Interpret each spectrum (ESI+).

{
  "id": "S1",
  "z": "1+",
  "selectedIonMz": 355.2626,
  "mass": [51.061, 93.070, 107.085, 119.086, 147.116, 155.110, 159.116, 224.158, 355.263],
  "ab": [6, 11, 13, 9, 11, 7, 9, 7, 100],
  "annotation": ["", "C7H9+", "C8H11+", "C9H11+", "C11H15+", "", "C12H15+", "", "C24H35O2+ precursor"]
}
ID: The ion is C24H35O2+. (p = 0.93). tR 235 s.
Chance of each structure: 5beta-Chola-3,8(14),11-trien-24-oic Acid, CC(CCC(=O)O)C1CCC2=C3CCC4C=CCCC4(C)C3C=CC21C as [M+H]+, p=11% | C#CC1(O)CCC2C3CCC4=C(CC=C(C)C4)C3C(O)(CC)CC21CC as [M+H]+, p=6% | 7alpha,12alpha-Dihydroxy-5beta-chol-2-en-24-oic Acid, CC(CCC(=O)O)C1CCC2C3C(O)CC4CC=CCC4(C)C3CC(O)C12C as [M+H-2H2O]+, p=5% | none of these, p=78%

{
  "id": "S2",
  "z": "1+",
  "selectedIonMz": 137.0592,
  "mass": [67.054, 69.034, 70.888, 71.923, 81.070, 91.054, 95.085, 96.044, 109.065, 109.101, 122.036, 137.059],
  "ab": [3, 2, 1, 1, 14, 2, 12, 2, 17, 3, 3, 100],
  "annotation": ["C5H7+ (C3H2O2 lost)", "C4H5O+ (C4H4O lost)", "", "", "C6H9+ (C2O2 lost)", "C7H7+ (CH2O2 lost)", "", "", "C7H9O+ (CO lost)", "", "C7H6O2+•", "C8H9O2+ precursor"]
}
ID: The ion is C8H9O2+. (p = 1.00). tR 235 s.

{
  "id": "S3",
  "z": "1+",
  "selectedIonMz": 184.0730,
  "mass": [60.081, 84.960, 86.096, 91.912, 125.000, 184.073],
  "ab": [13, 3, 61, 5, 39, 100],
  "annotation": ["C3H10N+", "", "C5H12N+ (H3PO4 lost)", "", "C2H6O4P+ (C3H9N lost)", "C5H15NO4P+ precursor"]
}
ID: The ion is C5H15NO4P+. (p = 1.00). tR 227 s.

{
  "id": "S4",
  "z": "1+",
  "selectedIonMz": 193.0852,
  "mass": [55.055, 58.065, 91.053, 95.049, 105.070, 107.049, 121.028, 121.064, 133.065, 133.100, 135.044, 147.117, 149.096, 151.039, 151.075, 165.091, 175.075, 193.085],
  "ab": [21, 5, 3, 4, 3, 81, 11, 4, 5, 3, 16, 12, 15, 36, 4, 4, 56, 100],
  "annotation": ["C4H7+", "", "C7H7+", "C6H7O+ (C5H6O2 lost)", "", "C7H7O+ (C4H6O2 lost)", "C7H5O2+ (C4H8O lost)", "C8H9O+ (C3H4O2 lost)", "C9H9O+ (C2H4O2 lost)", "", "C8H7O2+ (C3H6O lost)", "", "C10H13O+ (CO2 lost)", "C8H7O3+ (C3H6 lost)", "C9H11O2+ (C2H2O lost)", "C10H13O2+ (CO lost)", "C11H11O2+ (H2O lost)", "C11H13O3+ precursor"]
}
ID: The ion is C11H13O3+. (p = 1.00). tR 234 s.

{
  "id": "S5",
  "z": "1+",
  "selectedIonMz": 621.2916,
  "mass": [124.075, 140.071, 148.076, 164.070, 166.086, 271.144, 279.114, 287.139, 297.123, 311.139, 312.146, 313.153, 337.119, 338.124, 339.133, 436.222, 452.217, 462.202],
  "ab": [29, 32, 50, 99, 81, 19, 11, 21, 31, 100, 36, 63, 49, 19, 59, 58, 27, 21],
  "annotation": ["C7H10NO+", "C7H10NO2+", "C9H10NO+", "C9H10NO2+", "C9H12NO2+", "C16H19N2O2+", "C17H15N2O2+", "C16H19N2O3+", "C17H17N2O3+", "C18H19N2O3+", "C18H20N2O3+•", "C18H21N2O3+", "C19H17N2O4+", "", "C19H19N2O4+", "C25H30N3O4+", "C25H30N3O5+", "C26H28N3O5+"]
}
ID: Likely formula C33H40N4O8 ([M+H]+, ion C33H41N4O8+). (p = 0.96). tR 222 s.

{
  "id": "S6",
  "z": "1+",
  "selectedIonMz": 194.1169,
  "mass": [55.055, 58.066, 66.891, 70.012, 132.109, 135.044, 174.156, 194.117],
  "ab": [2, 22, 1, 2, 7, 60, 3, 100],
  "annotation": ["", "C3H8N+", "", "", "", "C8H7O2+ (C3H9N lost)", "", "C11H16NO2+ precursor"]
}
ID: Likely formula C11H15NO2 ([M+H]+, ion C11H16NO2+). (p = 0.92). tR 237 s.
Chance of each structure for C11H15NO2 [M+H]+: 1,3-Benzodioxolylbutanamine, CCC(N)Cc1ccc2c(c1)OCO2, p=16% | 3-[[ethyl(methyl)amino]methyl]benzoic acid, CCN(C)Cc1cccc(C(=O)O)c1, p=4% | none of these, p=80%

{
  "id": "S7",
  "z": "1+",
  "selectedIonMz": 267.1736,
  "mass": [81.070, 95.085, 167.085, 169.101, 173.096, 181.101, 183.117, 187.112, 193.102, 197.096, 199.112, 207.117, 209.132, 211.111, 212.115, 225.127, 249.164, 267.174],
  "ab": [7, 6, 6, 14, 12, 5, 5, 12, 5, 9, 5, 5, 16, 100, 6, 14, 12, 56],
  "annotation": ["C6H9+", "C7H11+", "C13H11+", "C13H13+ (C6H10O lost)", "C12H13O+ (C7H10 lost)", "C14H13+ (C5H10O lost)", "C14H15+ (C5H8O lost)", "C13H15O+ (C6H8 lost)", "C15H13+ (C4H10O lost)", "C14H13O+ (C5H10 lost)", "C14H15O+ (C5H8 lost)", "C16H15+ (C3H8O lost)", "C16H17+ (C3H6O lost)", "C15H15O+ (C4H8 lost)", "", "C16H17O+ (C3H6 lost)", "C19H21+ (H2O lost)", "C19H23O+ precursor"]
}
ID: The ion is C19H23O+. (p = 0.99). tR 229 s.

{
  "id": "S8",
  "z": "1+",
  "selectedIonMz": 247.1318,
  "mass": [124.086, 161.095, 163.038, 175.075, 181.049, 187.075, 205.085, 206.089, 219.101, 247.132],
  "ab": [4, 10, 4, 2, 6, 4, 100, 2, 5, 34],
  "annotation": ["", "C11H13O+ (C4H6O2 lost)", "C9H7O3+ (C6H12 lost)", "", "", "C12H11O2+ (C3H8O lost)", "C12H13O3+ (C3H6 lost)", "", "C13H15O3+ (C2H4 lost)", "C15H19O3+ precursor"]
}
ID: The ion is C15H19O3+. (p = 1.00). tR 234 s.

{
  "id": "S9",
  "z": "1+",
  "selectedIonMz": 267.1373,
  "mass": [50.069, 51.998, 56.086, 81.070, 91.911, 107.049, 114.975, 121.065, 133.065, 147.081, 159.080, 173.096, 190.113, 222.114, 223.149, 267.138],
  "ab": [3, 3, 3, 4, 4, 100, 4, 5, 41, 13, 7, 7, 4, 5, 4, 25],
  "annotation": ["", "", "", "", "", "C7H7O+", "", "C8H9O+", "C9H9O+", "C10H11O+", "C11H11O+", "C12H13O+ (C6H6O lost)", "", "", "", "C18H19O2+ precursor"]
}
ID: The ion is C18H19O2+. (p = 1.00). tR 223 s.

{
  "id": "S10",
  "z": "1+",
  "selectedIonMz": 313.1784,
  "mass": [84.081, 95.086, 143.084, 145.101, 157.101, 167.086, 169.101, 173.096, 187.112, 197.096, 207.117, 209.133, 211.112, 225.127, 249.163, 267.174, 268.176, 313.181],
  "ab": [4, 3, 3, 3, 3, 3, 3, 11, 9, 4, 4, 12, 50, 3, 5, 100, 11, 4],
  "annotation": ["", "", "", "", "", "", "", "C12H13O+", "C13H15O+", "", "", "C16H17+", "C15H15O+", "", "C19H21+ (CH2O2 + H2O lost)", "C19H23O+ (CH2O2 lost)", "", "C20H25O3+ precursor"]
}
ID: The ion is C20H25O3+. (p = 1.00). tR 230 s.

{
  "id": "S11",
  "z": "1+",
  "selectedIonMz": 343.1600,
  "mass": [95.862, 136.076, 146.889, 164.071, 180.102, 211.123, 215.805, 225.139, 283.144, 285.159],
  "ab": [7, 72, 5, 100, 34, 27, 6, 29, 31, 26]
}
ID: Not annotated. tR 231 s.

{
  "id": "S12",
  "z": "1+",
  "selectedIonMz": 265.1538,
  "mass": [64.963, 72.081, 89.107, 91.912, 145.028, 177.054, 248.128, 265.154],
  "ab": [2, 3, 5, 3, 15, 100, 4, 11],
  "annotation": ["", "C4H10N+", "C4H13N2+", "", "C9H5O2+", "C10H9O3+ feruloyl acylium", "C14H18NO3+ (NH3 lost)", "C14H21N2O3+ precursor"]
}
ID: Level 2: Feruloylputrescine | C14H20N2O3 | [M+H]+ | O=C(C=Cc1ccc(O)c(OC)c1)NCCCCN. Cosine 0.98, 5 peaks. tR 227 s.

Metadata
Sample origin: Mus musculus
Acquired on: Q Exactive
Preparation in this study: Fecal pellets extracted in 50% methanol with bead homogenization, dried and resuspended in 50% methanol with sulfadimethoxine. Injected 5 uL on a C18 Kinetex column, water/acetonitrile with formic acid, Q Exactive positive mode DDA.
Social defeat: SD
Method: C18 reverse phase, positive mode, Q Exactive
Time: day 48
Setting: chronic disruption of rhythms
Strain: C57BL/6N
Latitude and longitude as deposited: 40.10 N, 107.25 W
Material: feces
Treatment: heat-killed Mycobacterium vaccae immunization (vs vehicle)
Data set: ONR Primary - Stool
